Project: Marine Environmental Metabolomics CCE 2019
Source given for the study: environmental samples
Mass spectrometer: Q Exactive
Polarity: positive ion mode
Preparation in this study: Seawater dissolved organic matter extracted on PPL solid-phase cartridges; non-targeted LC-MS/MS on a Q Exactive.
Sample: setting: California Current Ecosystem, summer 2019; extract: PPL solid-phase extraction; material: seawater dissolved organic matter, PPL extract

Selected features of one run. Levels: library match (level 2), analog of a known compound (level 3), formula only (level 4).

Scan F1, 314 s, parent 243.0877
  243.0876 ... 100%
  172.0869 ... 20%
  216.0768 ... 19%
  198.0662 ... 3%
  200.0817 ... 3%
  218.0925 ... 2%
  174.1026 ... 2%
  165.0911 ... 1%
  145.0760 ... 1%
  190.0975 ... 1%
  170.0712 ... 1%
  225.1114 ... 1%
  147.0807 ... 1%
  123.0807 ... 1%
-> lumichrome, C12H10N4O2, [M+H]+, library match (level 2). SMILES c12nc3cc(C)c(C)cc3nc1[nH]c(=O)[nH]c2=O.
Assigned peaks: 243.0876 C12H11N4O2+ (precursor); 216.0768 C11H10N3O2+ (HCN lost); 200.0817 C11H10N3O+ (HNCO lost); 198.0662 C11H8N3O+ (CH3NO lost); 172.0869 C10H10N3+ (C2HNO2 lost)

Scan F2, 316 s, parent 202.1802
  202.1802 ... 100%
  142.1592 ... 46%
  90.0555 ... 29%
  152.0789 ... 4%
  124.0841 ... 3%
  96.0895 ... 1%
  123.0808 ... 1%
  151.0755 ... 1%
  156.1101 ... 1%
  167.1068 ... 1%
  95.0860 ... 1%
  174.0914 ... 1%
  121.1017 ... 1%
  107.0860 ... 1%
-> C11H24NO2+; most likely C11H23NO2 as [M+H]+. No structure assigned. Likely class: Carboxylic acids and derivatives. (p = 0.97).
Assigned peaks: 202.1802 C11H24NO2+ (precursor); 142.1592 C9H20N+ (C2H4O2 lost); 90.0555 C3H8NO2+

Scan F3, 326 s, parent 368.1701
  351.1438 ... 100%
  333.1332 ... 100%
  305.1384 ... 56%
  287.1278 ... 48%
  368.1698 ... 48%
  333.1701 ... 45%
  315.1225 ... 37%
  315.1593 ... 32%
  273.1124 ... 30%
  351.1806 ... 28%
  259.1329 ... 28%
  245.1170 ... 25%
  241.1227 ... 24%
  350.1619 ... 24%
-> The ion is C18H26NO7+. (p = 1.00).
Assigned peaks: 368.1698 C18H26NO7+ (precursor); 351.1438 C18H23O7+ (NH3 lost); 350.1619 C18H24NO6+ (H2O lost); 333.1332 C18H21O6+ (H2O + NH3 lost); 305.1384 C17H21O5+ (CH5NO2 lost); 287.1278 C17H19O4+ (CH7NO3 lost); 273.1124 C16H17O4+ (C2H9NO3 lost); 259.1329 C16H19O3+; 241.1227 C16H17O2+

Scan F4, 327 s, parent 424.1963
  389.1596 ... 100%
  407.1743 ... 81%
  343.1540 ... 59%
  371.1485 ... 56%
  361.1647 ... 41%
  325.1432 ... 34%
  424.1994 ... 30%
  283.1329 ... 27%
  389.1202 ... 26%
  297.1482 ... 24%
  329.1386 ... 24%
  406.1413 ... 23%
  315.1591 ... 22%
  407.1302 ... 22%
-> C21H30NO8+; most likely C21H26O8 as [M+NH4]+. No structure assigned. (p = 0.94).
Assigned peaks: 424.1994 C21H30NO8+ (precursor); 389.1596 C21H25O7+ (H2O + NH3 lost); 361.1647 C20H25O6+ (CH5NO2 lost); 343.1540 C20H23O5+ (CH7NO3 lost); 329.1386 C19H21O5+ (C2H9NO3 lost); 315.1591 C19H23O4+; 283.1329 C18H19O3+

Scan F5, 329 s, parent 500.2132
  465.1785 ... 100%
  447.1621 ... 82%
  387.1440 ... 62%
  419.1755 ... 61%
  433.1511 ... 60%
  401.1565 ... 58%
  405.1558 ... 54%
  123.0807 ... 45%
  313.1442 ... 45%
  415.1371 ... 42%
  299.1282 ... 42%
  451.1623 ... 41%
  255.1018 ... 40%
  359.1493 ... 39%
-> The ion is C23H34NO11+. (p = 1.00).
Assigned peaks: 465.1785 C23H29O10+ (H2O + NH3 lost); 451.1623 C22H27O10+ (CH7NO lost); 433.1511 C22H25O9+ (CH9NO2 lost); 405.1558 C21H25O8+ (C2H9NO3 lost); 387.1440 C21H23O7+; 359.1493 C20H23O6+; 255.1018 C16H15O3+; 123.0807 C8H11O+

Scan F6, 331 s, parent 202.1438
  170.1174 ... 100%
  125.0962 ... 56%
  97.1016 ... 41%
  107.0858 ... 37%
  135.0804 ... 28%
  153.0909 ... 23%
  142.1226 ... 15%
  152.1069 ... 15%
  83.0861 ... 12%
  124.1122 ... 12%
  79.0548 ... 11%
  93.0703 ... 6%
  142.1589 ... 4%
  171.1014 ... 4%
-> C10H20NO3+; most likely C10H19NO3 as [M+H]+. No structure assigned. (p = 0.99).
Assigned peaks: 170.1174 C9H16NO2+ (CH4O lost); 153.0909 C9H13O2+ (CH7NO lost); 152.1069 C9H14NO+ (CH6O2 lost); 142.1226 C8H16NO+ (C2H4O2 lost); 135.0804 C9H11O+ (CH9NO2 lost); 125.0962 C8H13O+ (C2H7NO2 lost); 124.1122 C8H14N+ (C2H6O3 lost); 107.0858 C8H11+ (C2H9NO3 lost); 97.1016 C7H13+; 93.0703 C7H9+; 83.0861 C6H11+; 79.0548 C6H7+
Chance of each structure for C10H19NO3 [M+H]+: 0.42 methyl 9-amino-9-oxononanoate, COC(=O)CCCCCCCC(N)=O; 0.03 10-amino-10-oxodecanoic acid, NC(=O)CCCCCCCCC(=O)O; 0.03 8-amino-3,6-dimethyl-8-oxooctanoic acid, CC(CCC(C)CC(=O)O)CC(N)=O; 0.52 none of these

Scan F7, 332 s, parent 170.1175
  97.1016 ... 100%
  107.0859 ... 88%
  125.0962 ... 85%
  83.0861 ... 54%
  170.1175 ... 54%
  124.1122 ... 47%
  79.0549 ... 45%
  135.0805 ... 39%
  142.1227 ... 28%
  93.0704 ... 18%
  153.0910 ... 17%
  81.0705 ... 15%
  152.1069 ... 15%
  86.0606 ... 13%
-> The ion is C9H16NO2+. Possibly formed in the source. (p = 1.00) May be an in-source fragment of F6.
Assigned peaks: 170.1175 C9H16NO2+ (precursor); 153.0910 C9H13O2+ (NH3 lost); 152.1069 C9H14NO+ (H2O lost); 142.1227 C8H16NO+ (CO lost); 135.0805 C9H11O+ (H2O + NH3 lost); 125.0962 C8H13O+ (CH3NO lost); 124.1122 C8H14N+ (CH2O2 lost); 107.0859 C8H11+ (CH5NO2 lost); 97.1016 C7H13+ (C2H3NO2 lost); 93.0704 C7H9+ (C2H7NO2 lost); 86.0606 C4H8NO+ (C5H8O lost); 83.0861 C6H11+ (C3H5NO2 lost); 81.0705 C6H9+ (C3H7NO2 lost); 79.0549 C6H7+ (C3H9NO2 lost)

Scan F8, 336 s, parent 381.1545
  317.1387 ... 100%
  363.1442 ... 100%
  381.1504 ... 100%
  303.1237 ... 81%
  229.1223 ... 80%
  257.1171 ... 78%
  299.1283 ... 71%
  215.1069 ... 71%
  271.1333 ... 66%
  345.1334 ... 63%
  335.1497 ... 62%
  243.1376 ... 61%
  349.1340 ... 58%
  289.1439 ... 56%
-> Unassigned.

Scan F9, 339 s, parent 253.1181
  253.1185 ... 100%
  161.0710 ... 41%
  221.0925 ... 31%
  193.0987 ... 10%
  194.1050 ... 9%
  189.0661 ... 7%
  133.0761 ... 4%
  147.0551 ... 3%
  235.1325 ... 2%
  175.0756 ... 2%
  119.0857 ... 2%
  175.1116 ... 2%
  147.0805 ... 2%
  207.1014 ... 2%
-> C12H17N2O4+; most likely C12H16N2O4 as [M+H]+. No structure assigned. (p = 0.98).
Assigned peaks: 253.1185 C12H17N2O4+ (precursor); 221.0925 C11H13N2O3+ (CH4O lost); 194.1050 C10H14N2O2+•; 193.0987 C10H13N2O2+ (C2H4O2 lost); 189.0661 C10H9N2O2+ (C2H8O2 lost); 175.0756 C11H11O2+ (CH6N2O2 lost); 161.0710 C9H9N2O+ (C3H8O3 lost); 147.0805 C10H11O+; 147.0551 C8H7N2O+; 133.0761 C8H9N2+; 119.0857 C9H11+
Chance of each structure for C12H16N2O4 [M+H]+: 0.11 methyl 3-[5-(3-methoxy-3-oxopropyl)pyrazin-2-yl]propanoate, COC(=O)CCc1cnc(CCC(=O)OC)cn1; 0.89 none of these

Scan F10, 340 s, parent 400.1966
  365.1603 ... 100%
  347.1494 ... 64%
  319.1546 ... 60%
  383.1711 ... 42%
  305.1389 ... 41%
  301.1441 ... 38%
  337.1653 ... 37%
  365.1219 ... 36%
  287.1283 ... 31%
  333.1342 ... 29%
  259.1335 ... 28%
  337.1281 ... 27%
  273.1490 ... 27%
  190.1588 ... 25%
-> The ion is C19H30NO8+. (p = 1.00).
Assigned peaks: 383.1711 C19H27O8+ (NH3 lost); 365.1603 C19H25O7+ (H2O + NH3 lost); 347.1494 C19H23O6+ (2 H2O + NH3 lost); 337.1653 C18H25O6+ (CH5NO2 lost); 333.1342 C18H21O6+ (CH9NO2 lost); 319.1546 C18H23O5+ (CH7NO3 lost); 305.1389 C17H21O5+ (C2H9NO3 lost); 301.1441 C18H21O4+ (CH9NO4 lost); 287.1283 C17H19O4+; 273.1490 C17H21O3+; 259.1335 C16H19O3+; 190.1588 C13H20N+

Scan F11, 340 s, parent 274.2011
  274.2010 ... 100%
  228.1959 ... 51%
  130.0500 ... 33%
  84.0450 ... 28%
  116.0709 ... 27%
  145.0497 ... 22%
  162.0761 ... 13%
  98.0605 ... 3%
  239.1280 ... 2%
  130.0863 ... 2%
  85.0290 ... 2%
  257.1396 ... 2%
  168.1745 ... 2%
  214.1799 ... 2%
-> C14H28NO4+; most likely C14H27NO4 as [M+H]+. No structure assigned. (p = 0.98).
Assigned peaks: 274.2010 C14H28NO4+ (precursor); 228.1959 C13H26NO2+ (CH2O2 lost); 162.0761 C6H12NO4+; 145.0497 C6H9O4+; 130.0863 C6H12NO2+; 130.0500 C5H8NO3+; 116.0709 C5H10NO2+; 98.0605 C5H8NO+; 85.0290 C4H5O2+; 84.0450 C4H6NO+
Chance of each structure for C14H27NO4 [M+H]+: 0.28 CCCCCC(CC)NC(CCCC(=O)O)C(=O)O; 0.03 CCCCCCC(C)NC(CCCC(=O)O)C(=O)O (in silico); 0.69 none of these

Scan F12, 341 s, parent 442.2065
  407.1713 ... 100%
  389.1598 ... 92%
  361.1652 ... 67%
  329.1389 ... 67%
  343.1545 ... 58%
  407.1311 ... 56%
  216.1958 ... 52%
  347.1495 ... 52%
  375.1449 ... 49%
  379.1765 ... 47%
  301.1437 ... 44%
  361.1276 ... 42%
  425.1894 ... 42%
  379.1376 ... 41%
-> The ion is C21H32NO9+. (p = 0.99).
Assigned peaks: 407.1713 C21H27O8+ (H2O + NH3 lost); 389.1598 C21H25O7+ (2 H2O + NH3 lost); 379.1765 C20H27O7+ (CH5NO2 lost); 375.1449 C20H23O7+ (CH9NO2 lost); 361.1652 C20H25O6+ (CH7NO3 lost); 347.1495 C19H23O6+ (C2H9NO3 lost); 343.1545 C20H23O5+ (CH9NO4 lost); 329.1389 C19H21O5+; 301.1437 C18H21O4+; 216.1958 C12H26NO2+

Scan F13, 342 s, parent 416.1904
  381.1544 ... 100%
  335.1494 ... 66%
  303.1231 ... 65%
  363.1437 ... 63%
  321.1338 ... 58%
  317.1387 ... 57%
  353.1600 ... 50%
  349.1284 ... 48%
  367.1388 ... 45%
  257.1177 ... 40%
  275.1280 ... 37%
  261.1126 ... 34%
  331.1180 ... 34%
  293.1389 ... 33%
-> C19H30NO9+; most likely C19H26O9 as [M+NH4]+. No structure assigned. (p = 0.97).
Assigned peaks: 381.1544 C19H25O8+ (H2O + NH3 lost); 367.1388 C18H23O8+ (CH7NO lost); 353.1600 C18H25O7+ (CH5NO2 lost); 349.1284 C18H21O7+ (CH9NO2 lost); 335.1494 C18H23O6+ (CH7NO3 lost); 331.1180 C18H19O6+ (CH11NO3 lost); 321.1338 C17H21O6+ (C2H9NO3 lost); 317.1387 C18H21O5+ (CH9NO4 lost); 303.1231 C17H19O5+; 293.1389 C16H21O5+; 275.1280 C16H19O4+; 257.1177 C16H17O3+

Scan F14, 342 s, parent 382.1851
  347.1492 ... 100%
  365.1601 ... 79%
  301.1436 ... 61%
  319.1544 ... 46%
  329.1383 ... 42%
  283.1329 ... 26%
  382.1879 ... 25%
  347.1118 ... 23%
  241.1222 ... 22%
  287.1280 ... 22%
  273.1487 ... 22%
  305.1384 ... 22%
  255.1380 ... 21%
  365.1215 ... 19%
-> C19H28NO7+; most likely C19H24O7 as [M+NH4]+. No structure assigned. (p = 0.96).
Assigned peaks: 382.1879 C19H28NO7+ (precursor); 365.1601 C19H25O7+ (NH3 lost); 347.1492 C19H23O6+ (H2O + NH3 lost); 329.1383 C19H21O5+ (2 H2O + NH3 lost); 319.1544 C18H23O5+ (CH5NO2 lost); 305.1384 C17H21O5+ (C2H7NO2 lost); 301.1436 C18H21O4+ (CH7NO3 lost); 287.1280 C17H19O4+ (C2H9NO3 lost); 283.1329 C18H19O3+ (CH9NO4 lost); 273.1487 C17H21O3+; 255.1380 C17H19O2+; 241.1222 C16H17O2+

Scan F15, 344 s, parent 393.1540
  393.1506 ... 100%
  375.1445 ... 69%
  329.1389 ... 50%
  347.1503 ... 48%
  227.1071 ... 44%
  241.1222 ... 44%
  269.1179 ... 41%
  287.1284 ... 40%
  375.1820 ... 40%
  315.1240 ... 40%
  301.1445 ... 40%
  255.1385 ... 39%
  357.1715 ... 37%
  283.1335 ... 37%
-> Unassigned.

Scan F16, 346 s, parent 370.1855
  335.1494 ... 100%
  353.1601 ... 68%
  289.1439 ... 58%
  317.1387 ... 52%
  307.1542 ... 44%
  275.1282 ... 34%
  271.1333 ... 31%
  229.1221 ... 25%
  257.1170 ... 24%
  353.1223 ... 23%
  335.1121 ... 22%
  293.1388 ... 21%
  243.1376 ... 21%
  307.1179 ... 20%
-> C18H28NO7+; most likely C18H24O7 as [M+NH4]+. No structure assigned. (p = 0.98).
Assigned peaks: 353.1601 C18H25O7+ (NH3 lost); 335.1494 C18H23O6+ (H2O + NH3 lost); 317.1387 C18H21O5+ (2 H2O + NH3 lost); 307.1542 C17H23O5+ (CH5NO2 lost); 307.1179 C16H19O6+ (C2H9NO lost); 293.1388 C16H21O5+ (C2H7NO2 lost); 289.1439 C17H21O4+ (CH7NO3 lost); 275.1282 C16H19O4+ (C2H9NO3 lost); 271.1333 C17H19O3+ (CH9NO4 lost); 229.1221 C15H17O2+

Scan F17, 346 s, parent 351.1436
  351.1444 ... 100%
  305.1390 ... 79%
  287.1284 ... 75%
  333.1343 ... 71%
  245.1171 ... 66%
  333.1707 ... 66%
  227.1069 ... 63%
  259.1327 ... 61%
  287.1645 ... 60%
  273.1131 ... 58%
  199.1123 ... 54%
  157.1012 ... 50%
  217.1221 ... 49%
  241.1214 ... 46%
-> The ion is C18H23O7+. (p = 1.00).
Assigned peaks: 351.1444 C18H23O7+ (precursor); 333.1343 C18H21O6+ (H2O lost); 305.1390 C17H21O5+ (CH2O2 lost); 287.1284 C17H19O4+ (CH2O2 + H2O lost); 273.1131 C16H17O4+ (C2H6O3 lost); 245.1171 C15H17O3+; 227.1069 C15H15O2+; 217.1221 C14H17O2+; 199.1123 C14H15O+; 157.1012 C12H13+

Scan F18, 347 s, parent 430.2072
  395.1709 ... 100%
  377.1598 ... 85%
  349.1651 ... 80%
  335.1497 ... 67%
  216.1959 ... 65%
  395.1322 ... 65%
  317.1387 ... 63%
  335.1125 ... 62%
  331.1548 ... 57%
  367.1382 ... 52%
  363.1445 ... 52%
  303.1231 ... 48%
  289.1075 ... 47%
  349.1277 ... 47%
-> The ion is C20H32NO9+. (p = 1.00).
Assigned peaks: 395.1709 C20H27O8+ (H2O + NH3 lost); 377.1598 C20H25O7+ (2 H2O + NH3 lost); 363.1445 C19H23O7+ (CH9NO2 lost); 349.1651 C19H25O6+ (CH7NO3 lost); 335.1497 C18H23O6+ (C2H9NO3 lost); 335.1125 C17H19O7+ (C3H13NO2 lost); 331.1548 C19H23O5+ (CH9NO4 lost); 317.1387 C18H21O5+; 303.1231 C17H19O5+; 216.1959 C12H26NO2+

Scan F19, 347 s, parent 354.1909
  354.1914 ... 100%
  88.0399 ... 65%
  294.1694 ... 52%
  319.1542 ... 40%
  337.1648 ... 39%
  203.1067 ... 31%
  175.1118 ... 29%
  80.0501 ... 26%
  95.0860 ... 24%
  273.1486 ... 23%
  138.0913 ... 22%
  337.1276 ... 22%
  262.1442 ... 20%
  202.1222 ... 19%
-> The ion is C18H28NO6+. (p = 1.00).
Assigned peaks: 354.1914 C18H28NO6+ (precursor); 337.1648 C18H25O6+ (NH3 lost); 319.1542 C18H23O5+ (H2O + NH3 lost); 273.1486 C17H21O3+ (CH7NO3 lost); 262.1442 C15H20NO3+ (C3H8O3 lost); 203.1067 C13H15O2+; 175.1118 C12H15O+; 138.0913 C8H12NO+; 95.0860 C7H11+; 88.0399 C3H6NO2+; 80.0501 C5H6N+

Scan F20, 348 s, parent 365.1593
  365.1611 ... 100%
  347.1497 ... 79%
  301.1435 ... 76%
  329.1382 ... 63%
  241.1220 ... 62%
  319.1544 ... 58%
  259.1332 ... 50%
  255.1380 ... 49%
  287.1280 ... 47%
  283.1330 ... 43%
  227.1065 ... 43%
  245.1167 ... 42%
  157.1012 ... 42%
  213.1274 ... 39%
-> C19H25O7+; most likely C19H24O7 as [M+H]+. No structure assigned. (p = 0.94).
Assigned peaks: 365.1611 C19H25O7+ (precursor); 347.1497 C19H23O6+ (H2O lost); 319.1544 C18H23O5+ (CH2O2 lost); 301.1435 C18H21O4+ (CH2O2 + H2O lost); 287.1280 C17H19O4+ (C2H6O3 lost); 283.1330 C18H19O3+ (CH6O4 lost); 259.1332 C16H19O3+; 255.1380 C17H19O2+; 227.1065 C15H15O2+; 213.1274 C15H17O+; 157.1012 C12H13+
